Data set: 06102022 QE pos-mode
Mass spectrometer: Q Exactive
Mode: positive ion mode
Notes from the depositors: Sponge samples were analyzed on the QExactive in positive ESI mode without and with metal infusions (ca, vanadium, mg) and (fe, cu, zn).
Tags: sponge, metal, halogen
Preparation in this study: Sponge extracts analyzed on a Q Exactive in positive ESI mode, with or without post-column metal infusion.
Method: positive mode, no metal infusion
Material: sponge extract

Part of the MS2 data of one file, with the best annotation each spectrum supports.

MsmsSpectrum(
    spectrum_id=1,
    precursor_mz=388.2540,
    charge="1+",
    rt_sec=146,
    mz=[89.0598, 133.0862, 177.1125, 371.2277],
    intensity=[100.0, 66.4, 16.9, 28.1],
    ion=["C4H9O2+ (*CCOCCO)", "C6H13O3+ (*CCOCCOCCO)", "C8H17O4+ (*CCOCCOCCOCCO)", "C16H35O9+ (loss of NH3)"]
)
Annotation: C16H34O9, seen as [M+NH4]+; assigned to Octaethylene glycol, OCCOCCOCCOCCOCCOCCOCCOCCO. Class: Organooxygen compounds.
Structure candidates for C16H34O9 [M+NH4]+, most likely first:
  Octaethylene glycol, OCCOCCOCCOCCOCCOCCOCCOCCO (0.91)
  something else (0.09)

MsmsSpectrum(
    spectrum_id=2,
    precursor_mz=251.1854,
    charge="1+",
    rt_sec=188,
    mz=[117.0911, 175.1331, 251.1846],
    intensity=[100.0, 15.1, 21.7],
    ion=["C6H13O2+", "C9H19O3+ (loss of C3H8O2)", "C12H27O5+ (precursor)"]
)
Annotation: Likely formula C12H26O5 ([M+H]+, ion C12H27O5+). Class: Organooxygen compounds.
Structure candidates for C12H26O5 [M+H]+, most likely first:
  CC(O)COCC(C)OC(C)COCC(C)O (0.29)
  Tetrapropylene glycol, CC(O)COC(C)COC(C)COC(C)CO (0.18)
  CC(O)COC(C)COCC(C)OCC(C)O (0.17)
  1-[2-[2-(2-hydroxypropoxy)propoxy]propoxy]propan-2-ol, CC(O)COCC(C)OCC(C)OCC(C)O (0.09)
  3-[3-[3-(3-hydroxypropoxy)propoxy]propoxy]propan-1-ol, OCCCOCCCOCCCOCCCO (0.09)
  something else (0.18)

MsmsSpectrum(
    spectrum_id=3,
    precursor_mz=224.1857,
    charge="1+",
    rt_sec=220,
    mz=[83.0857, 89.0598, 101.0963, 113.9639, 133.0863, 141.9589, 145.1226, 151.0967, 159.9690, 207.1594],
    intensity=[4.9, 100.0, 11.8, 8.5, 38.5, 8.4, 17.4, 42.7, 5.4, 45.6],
    ion=["C6H11+", "C4H9O2+ (*CCOCCO)", "C6H13O+ (*CCOCCCC)", "", "", "", "C8H17O2+ (*CCOCCOCCCC)", "C6H15O4+ (*OCCOCCOCCO)", "", "C10H23O4+ (loss of NH3)"]
)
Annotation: C10H22O4, seen as [M+NH4]+; assigned to Triethylene glycol monobutyl ether, CCCCOCCOCCOCCO. Class: Organooxygen compounds.
Structure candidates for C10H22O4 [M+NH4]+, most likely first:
  Triethylene glycol monobutyl ether, CCCCOCCOCCOCCO (0.99)
  something else (0.01)

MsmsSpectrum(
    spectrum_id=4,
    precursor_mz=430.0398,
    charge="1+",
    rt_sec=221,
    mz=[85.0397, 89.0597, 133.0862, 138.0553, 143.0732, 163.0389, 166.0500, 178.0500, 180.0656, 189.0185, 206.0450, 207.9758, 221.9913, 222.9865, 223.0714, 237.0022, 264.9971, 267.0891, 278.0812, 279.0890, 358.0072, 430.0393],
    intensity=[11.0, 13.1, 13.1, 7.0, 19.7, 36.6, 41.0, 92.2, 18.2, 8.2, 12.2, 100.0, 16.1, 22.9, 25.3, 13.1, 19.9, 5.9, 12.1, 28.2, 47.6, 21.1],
    ion=["C3H5N2O+", "", "", "C7H8NO2+", "C10H9N+•", "C9H7O3+", "C8H8NO3+", "C9H8NO3+", "C9H10NO3+", "", "C10H8NO4+", "C9H7BrN+", "C10H9BrN+", "C9H8BrN2+", "C10H11N2O4+", "C10H10BrN2+", "C11H10BrN2O+", "", "C17H12NO3+", "C17H13NO3+•", "C17H13BrNO3+ (loss of C2H4N2O)", "C19H17BrN3O4+ (precursor)"]
)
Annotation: Likely formula C19H16BrN3O4 ([M+H]+, ion C19H17BrN3O4+).

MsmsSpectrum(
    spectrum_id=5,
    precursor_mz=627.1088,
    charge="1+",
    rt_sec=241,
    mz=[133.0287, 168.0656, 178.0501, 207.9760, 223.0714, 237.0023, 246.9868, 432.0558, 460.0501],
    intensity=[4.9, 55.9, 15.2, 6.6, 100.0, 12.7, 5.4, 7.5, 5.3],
    ion=["C8H5O2+", "C8H10NO3+", "C9H8NO3+", "C9H7BrN+", "C10H11N2O4+", "", "", "C19H19BrN3O4+", "C20H19BrN3O5+"]
)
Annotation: Likely formula C28H27BrN4O8 ([M+H]+, ion C28H28BrN4O8+). Class: Carboxylic acids and derivatives.
Structure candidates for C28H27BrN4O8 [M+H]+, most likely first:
  NC(Cc1cc(O)c(O)c(O)c1)C(=O)NC(Cc1c[nH]c2cc(Br)ccc12)C(=O)NC=Cc1cc(O)c(O)c(O)c1 (in silico) (0.22)
  something else (0.78)

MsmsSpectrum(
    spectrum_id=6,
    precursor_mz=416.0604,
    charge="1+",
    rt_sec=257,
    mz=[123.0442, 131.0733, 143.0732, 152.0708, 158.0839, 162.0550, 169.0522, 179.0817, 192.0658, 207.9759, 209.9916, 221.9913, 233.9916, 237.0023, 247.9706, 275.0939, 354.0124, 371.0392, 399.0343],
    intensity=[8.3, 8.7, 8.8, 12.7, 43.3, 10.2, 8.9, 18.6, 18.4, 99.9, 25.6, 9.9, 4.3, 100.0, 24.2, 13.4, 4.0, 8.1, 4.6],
    ion=["C7H7O2+", "", "", "C8H10NO2+", "C10H10N2+•", "C9H8NO2+", "", "C9H11N2O2+", "C10H10NO3+", "C9H7BrN+", "C9H9BrN+", "C10H9BrN+", "C11H9BrN+", "C10H10BrN2+", "C11H7BrNO+", "C18H13NO2+•", "C18H13BrNO2+ (loss of CH6N2O)", "C18H16BrN2O2+ (loss of CH3NO)", "C19H16BrN2O3+ (loss of NH3)"]
)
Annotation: Likely formula C19H18BrN3O3 ([M+H]+, ion C19H19BrN3O3+).
Structure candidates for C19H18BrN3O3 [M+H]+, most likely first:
  NC(Cc1c[nH]c2cc(Br)ccc12)C(=O)NC=Cc1ccc(O)c(O)c1 (in silico) (0.18)
  something else (0.82)

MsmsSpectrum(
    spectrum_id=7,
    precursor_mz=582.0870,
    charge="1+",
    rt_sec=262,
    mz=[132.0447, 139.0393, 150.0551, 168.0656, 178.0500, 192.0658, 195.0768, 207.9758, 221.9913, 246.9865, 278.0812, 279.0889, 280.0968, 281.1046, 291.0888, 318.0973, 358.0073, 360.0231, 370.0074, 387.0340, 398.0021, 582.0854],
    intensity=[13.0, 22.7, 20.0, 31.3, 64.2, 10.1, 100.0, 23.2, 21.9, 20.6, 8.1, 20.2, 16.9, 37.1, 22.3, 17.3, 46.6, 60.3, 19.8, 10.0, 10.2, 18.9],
    ion=["C8H6NO+", "C7H7O3+", "C8H8NO2+", "C8H10NO3+", "C9H8NO3+", "C10H10NO3+", "C9H11N2O3+", "C9H7BrN+", "C10H9BrN+", "", "C17H12NO3+", "C17H13NO3+•", "C17H14NO3+", "C17H15NO3+•", "C18H13NO3+•", "C16H16NO6+", "C17H13BrNO3+", "C17H15BrNO3+", "C18H13BrNO3+", "C18H16BrN2O3+", "C19H13BrNO4+", "C27H25BrN3O7+ (precursor)"]
)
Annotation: Likely formula C27H24BrN3O7 ([M+H]+, ion C27H25BrN3O7+).

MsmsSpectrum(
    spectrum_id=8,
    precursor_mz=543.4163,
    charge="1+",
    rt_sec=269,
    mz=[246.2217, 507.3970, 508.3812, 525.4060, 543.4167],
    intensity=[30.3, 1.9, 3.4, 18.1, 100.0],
    ion=["C17H28N+", "C33H51N2O2+ (loss of 2 H2O)", "C33H50NO3+ (loss of H2O + NH3)", "C33H53N2O3+ (loss of H2O)", "C33H55N2O4+ (precursor)"]
)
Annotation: Composition C33H55N2O4+; not identified further.

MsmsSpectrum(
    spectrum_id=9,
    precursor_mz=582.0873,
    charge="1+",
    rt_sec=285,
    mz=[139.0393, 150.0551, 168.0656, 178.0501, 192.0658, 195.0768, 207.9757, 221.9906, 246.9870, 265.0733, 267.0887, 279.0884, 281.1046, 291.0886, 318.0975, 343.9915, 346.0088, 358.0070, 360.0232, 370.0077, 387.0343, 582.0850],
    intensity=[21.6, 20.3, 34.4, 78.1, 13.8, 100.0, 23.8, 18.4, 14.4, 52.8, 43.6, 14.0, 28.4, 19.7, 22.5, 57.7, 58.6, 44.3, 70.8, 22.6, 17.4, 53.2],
    ion=["C7H7O3+", "C8H8NO2+", "C8H10NO3+", "C9H8NO3+", "C10H10NO3+", "C9H11N2O3+", "C9H7BrN+", "C10H9BrN+", "", "C16H11NO3+•", "C16H13NO3+•", "C17H13NO3+•", "C17H15NO3+•", "C18H13NO3+•", "C16H16NO6+", "C16H11BrNO3+", "", "C17H13BrNO3+", "C17H15BrNO3+", "C18H13BrNO3+", "C18H16BrN2O3+", "C27H25BrN3O7+ (precursor)"]
)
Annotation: Likely formula C27H24BrN3O7 ([M+H]+, ion C27H25BrN3O7+).

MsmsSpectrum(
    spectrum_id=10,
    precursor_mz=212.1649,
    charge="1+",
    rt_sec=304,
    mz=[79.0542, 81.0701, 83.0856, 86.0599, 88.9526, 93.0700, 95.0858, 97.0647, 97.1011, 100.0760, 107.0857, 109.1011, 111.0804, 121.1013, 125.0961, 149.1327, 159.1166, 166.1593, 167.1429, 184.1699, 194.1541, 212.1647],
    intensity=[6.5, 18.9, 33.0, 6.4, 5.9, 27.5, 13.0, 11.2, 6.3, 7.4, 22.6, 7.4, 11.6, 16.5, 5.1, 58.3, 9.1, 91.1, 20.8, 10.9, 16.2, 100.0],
    ion=["C6H7+", "C6H9+", "C6H11+", "C4H8NO+", "", "C7H9+", "C7H11+", "C6H9O+", "C7H13+", "C5H10NO+", "C8H11+", "C8H13+", "C7H11O+", "C9H13+ (loss of C3H9NO2)", "C8H13O+ (loss of C4H9NO)", "C11H17+ (loss of CH5NO2)", "C12H15+ (loss of 2 H2O + NH3)", "C11H20N+ (loss of CH2O2)", "C11H19O+ (loss of CH3NO)", "C11H22NO+ (loss of CO)", "C12H20NO+ (loss of H2O)", "C12H22NO2+ (precursor)"]
)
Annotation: Composition C12H22NO2+; not identified further.

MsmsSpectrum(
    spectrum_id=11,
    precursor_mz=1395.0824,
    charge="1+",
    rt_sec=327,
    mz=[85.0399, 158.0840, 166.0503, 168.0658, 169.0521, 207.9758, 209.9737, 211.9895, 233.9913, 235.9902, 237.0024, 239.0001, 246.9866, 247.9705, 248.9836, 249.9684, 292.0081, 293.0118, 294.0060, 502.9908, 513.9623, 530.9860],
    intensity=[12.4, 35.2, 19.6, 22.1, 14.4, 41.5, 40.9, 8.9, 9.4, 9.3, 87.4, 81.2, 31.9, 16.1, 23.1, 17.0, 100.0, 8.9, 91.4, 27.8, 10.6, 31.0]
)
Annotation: Unknown.

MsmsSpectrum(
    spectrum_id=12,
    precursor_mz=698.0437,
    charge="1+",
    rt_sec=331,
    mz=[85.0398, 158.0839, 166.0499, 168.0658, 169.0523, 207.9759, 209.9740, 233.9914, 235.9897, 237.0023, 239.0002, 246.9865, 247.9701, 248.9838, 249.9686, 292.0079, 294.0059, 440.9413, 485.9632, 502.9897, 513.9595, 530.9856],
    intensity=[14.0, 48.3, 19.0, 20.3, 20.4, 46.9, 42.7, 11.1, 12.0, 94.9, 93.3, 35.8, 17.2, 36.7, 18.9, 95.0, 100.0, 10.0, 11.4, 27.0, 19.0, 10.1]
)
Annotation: Not annotated.

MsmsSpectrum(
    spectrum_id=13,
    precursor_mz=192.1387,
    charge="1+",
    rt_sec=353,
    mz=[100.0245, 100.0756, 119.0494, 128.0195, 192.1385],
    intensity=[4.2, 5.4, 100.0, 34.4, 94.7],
    ion=["", "C5H10NO+ (loss of C7H8)", "C8H7O+ (loss of C4H11N)", "", "C12H18NO+ (precursor)"]
)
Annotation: Composition C12H18NO+; not identified further. Class: Benzene and substituted derivatives.

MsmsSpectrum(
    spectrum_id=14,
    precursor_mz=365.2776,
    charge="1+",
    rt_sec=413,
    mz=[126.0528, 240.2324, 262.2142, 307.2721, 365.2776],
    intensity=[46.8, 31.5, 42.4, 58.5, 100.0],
    ion=["C4H9NNaO2+", "C15H30NO+", "C15H29NNaO+", "C17H36N2NaO+ (loss of C2H2O2)", "C19H38N2NaO3+ (precursor)"]
)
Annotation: Lauramidopropyl betaine, CCCCCCCCCCCC(=O)NCCC[N+](C)(C)CC(=O)[O-] or a close isomer (C19H38N2O3, [M+Na]+). Class: Carboxylic acids and derivatives.
Structure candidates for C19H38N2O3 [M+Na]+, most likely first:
  Lauramidopropyl betaine, CCCCCCCCCCCC(=O)NCCC[N+](C)(C)CC(=O)[O-] (0.94)
  something else (0.06)

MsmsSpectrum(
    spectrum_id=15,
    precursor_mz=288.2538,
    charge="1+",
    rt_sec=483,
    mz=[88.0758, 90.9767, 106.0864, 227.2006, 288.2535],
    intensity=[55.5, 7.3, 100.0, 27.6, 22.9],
    ion=["C4H10NO+", "", "C4H12NO2+", "C14H27O2+ (loss of C2H7NO)", "C16H34NO3+ (precursor)"]
)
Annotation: Lauryl diethanolamide, CCCCCCCCCCCC(=O)N(CCO)CCO or a close isomer (C16H33NO3, [M+H]+). Class: Fatty Acyls.
Structure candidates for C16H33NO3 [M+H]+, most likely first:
  Lauryl diethanolamide, CCCCCCCCCCCC(=O)N(CCO)CCO (0.16)
  something else (0.84)

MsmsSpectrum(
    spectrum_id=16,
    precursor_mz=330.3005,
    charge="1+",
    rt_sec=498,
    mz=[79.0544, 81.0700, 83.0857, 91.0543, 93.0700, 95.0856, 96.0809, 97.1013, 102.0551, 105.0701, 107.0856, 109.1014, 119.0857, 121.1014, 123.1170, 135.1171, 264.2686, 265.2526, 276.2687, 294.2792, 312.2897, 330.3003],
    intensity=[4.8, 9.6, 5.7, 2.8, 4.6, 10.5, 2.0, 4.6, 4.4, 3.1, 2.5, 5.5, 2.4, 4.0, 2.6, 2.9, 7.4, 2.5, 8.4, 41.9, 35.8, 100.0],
    ion=["C6H7+", "C6H9+", "C6H11+", "C7H7+", "C7H9+", "C7H11+", "C6H10N+", "C7H13+", "C4H8NO2+", "C8H9+", "C8H11+", "C8H13+", "C9H11+", "C9H13+", "C9H15+", "C10H15+", "C18H34N+ (loss of CH6O3)", "C18H33O+ (loss of CH7NO2)", "C19H34N+ (loss of 3 H2O)", "C19H36NO+ (loss of 2 H2O)", "C19H38NO2+ (loss of H2O)", "C19H40NO3+ (precursor)"]
)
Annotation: Likely formula C19H39NO3 ([M+H]+, ion C19H40NO3+).

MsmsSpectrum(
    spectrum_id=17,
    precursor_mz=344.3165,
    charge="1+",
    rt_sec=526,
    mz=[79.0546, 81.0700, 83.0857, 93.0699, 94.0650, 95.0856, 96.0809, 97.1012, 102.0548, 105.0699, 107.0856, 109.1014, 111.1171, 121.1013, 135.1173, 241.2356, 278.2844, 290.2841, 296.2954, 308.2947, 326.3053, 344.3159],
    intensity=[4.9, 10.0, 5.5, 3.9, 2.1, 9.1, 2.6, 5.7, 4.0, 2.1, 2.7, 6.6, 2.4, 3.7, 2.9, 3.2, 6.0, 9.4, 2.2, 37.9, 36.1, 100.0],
    ion=["C6H7+", "C6H9+", "C6H11+", "C7H9+", "C6H8N+", "C7H11+", "C6H10N+", "C7H13+", "C4H8NO2+", "C8H9+", "C8H11+", "C8H13+", "C8H15+", "C9H13+", "C10H15+", "", "C19H36N+ (loss of CH6O3)", "C20H36N+ (loss of 3 H2O)", "C19H38NO+ (loss of CH4O2)", "C20H38NO+ (loss of 2 H2O)", "C20H40NO2+ (loss of H2O)", "C20H42NO3+ (precursor)"]
)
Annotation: Likely formula C20H41NO3 ([M+H]+, ion C20H42NO3+).

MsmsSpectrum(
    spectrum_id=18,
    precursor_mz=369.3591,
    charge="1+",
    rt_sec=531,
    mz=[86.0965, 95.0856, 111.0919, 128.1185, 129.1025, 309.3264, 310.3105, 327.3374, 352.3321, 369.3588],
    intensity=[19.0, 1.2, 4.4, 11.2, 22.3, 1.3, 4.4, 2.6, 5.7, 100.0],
    ion=["C5H12N+", "C7H11+", "C6H11N2+", "C6H14N3+", "C6H13N2O+", "C20H41N2+ (loss of CH4N2O)", "C20H40NO+ (loss of CH5N3)", "C20H43N2O+ (loss of CH2N2)", "C21H42N3O+ (loss of NH3)", "C21H45N4O+ (precursor)"]
)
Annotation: Level 3: related to the [M+H]+ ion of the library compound, CCCCCCCCCCCCCCC(=O)NCCCCN=C(N)N, with +CH2 (+14.0157 Da). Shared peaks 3, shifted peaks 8. So [M+H]+ of C21H44N4O. The link is tentative.

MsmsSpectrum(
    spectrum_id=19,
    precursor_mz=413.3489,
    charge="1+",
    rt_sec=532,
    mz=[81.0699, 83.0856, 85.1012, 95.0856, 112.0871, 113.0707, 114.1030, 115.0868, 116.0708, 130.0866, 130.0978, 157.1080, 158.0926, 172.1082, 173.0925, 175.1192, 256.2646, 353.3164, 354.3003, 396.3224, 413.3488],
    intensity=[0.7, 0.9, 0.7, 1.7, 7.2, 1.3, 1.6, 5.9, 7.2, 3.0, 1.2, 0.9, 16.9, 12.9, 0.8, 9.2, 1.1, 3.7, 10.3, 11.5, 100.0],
    ion=["C6H9+", "C6H11+", "C6H13+", "C7H11+", "C5H10N3+", "C5H9N2O+", "C5H12N3+", "C5H11N2O+", "C5H10NO2+", "", "C5H12N3O+", "C6H13N4O+", "C6H12N3O2+", "", "", "C6H15N4O2+", "C16H34NO+", "C21H41N2O2+ (loss of CH4N2O)", "C21H40NO3+ (loss of CH5N3)", "C22H42N3O3+ (loss of NH3)", "C22H45N4O3+ (precursor)"]
)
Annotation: Formula C22H44N4O3, ion [M+H]+. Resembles C16:0 N-Acyl Arginine (C(CCC(NC(=O)CCCCCCCCCCCCCCC)C(=O)O)N=C(N)N) but not peak for peak; possibly an isomer. Chain, branch and double-bond positions are not determined.

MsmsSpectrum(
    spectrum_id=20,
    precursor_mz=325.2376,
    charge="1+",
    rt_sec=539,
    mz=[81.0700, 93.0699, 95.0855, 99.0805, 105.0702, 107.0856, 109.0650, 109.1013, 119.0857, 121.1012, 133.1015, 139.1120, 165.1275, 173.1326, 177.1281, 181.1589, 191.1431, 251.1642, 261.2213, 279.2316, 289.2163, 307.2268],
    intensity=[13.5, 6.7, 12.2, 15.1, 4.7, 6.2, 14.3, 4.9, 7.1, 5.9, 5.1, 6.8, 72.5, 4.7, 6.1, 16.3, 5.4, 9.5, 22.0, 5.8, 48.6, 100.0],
    ion=["C6H9+", "C7H9+", "C7H11+", "C6H11O+", "C8H9+", "C8H11+", "C7H9O+", "C8H13+", "C9H11+", "C9H13+", "C10H13+", "C9H15O+", "C11H17O+", "C13H17+", "C12H17O+", "C12H21O+", "C13H19O+", "C15H23O3+ (loss of C4H10O)", "C18H29O+ (loss of CH2O2 + H2O)", "C18H31O2+ (loss of CH2O2)", "C19H29O2+ (loss of 2 H2O)", "C19H31O3+ (loss of H2O)"]
)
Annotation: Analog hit: FA 18:2;O | [M+H]+ | delta +27.9949 | +CO. (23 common, 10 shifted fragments) That gives C19H32O4 ([M+H]+). The formula is firmer than the structure.

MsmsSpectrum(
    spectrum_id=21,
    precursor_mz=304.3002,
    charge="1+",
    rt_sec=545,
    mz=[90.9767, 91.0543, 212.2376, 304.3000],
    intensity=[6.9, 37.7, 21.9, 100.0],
    ion=["", "C7H7+", "C14H30N+ (loss of C7H8)", "C21H38N+ (precursor)"]
)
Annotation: Benzododecinium, CCCCCCCCCCCC[N+](C)(C)Cc1ccccc1 or a close isomer (C21H38N, [M]+). Class: Benzene and substituted derivatives.
Structure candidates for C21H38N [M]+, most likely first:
  Benzododecinium, CCCCCCCCCCCC[N+](C)(C)Cc1ccccc1 (0.97)
  something else (0.03)

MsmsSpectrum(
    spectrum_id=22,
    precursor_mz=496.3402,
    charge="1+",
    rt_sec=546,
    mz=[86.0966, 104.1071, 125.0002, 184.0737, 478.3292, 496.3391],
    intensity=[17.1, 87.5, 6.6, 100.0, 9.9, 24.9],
    ion=["C5H12N+", "C5H14NO+", "C2H6O4P+", "C5H15NO4P+", "C24H49NO6P+ (loss of H2O)", "C24H51NO7P+ (precursor)"]
)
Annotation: LPC 16:0, C24H50NO7P, [M+H]+; lysophosphatidylcholine by its class-specific fragments.

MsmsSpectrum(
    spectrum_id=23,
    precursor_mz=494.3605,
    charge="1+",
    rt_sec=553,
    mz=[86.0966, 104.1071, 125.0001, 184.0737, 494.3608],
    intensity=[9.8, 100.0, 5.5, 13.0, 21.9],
    ion=["C5H12N+", "C5H14NO+", "C2H6O4P+", "C5H15NO4P+", "C25H53NO6P+ (precursor)"]
)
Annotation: [M+H]+ of LPC O-17:1, C25H52NO6P.

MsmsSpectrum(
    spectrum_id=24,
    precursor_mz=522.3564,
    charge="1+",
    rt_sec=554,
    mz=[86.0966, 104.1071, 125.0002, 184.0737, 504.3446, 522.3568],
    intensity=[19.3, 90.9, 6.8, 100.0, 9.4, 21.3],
    ion=["C5H12N+", "C5H14NO+", "C2H6O4P+", "C5H15NO4P+", "C26H51NO6P+ (loss of H2O)", "C26H53NO7P+ (precursor)"]
)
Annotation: LPC 18:1, C26H52NO7P, [M+H]+; lysophosphatidylcholine by its class-specific fragments.

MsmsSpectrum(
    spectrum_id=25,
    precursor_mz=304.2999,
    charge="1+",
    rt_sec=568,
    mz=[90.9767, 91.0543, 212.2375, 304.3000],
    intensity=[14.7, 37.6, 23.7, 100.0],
    ion=["", "C7H7+", "C14H30N+ (loss of C7H8)", "C21H38N+ (precursor)"]
)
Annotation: Benzododecinium, CCCCCCCCCCCC[N+](C)(C)Cc1ccccc1 or a close isomer (C21H38N, [M]+). Class: Benzene and substituted derivatives.
Structure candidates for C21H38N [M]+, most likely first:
  Benzododecinium, CCCCCCCCCCCC[N+](C)(C)Cc1ccccc1 (0.96)
  something else (0.04)
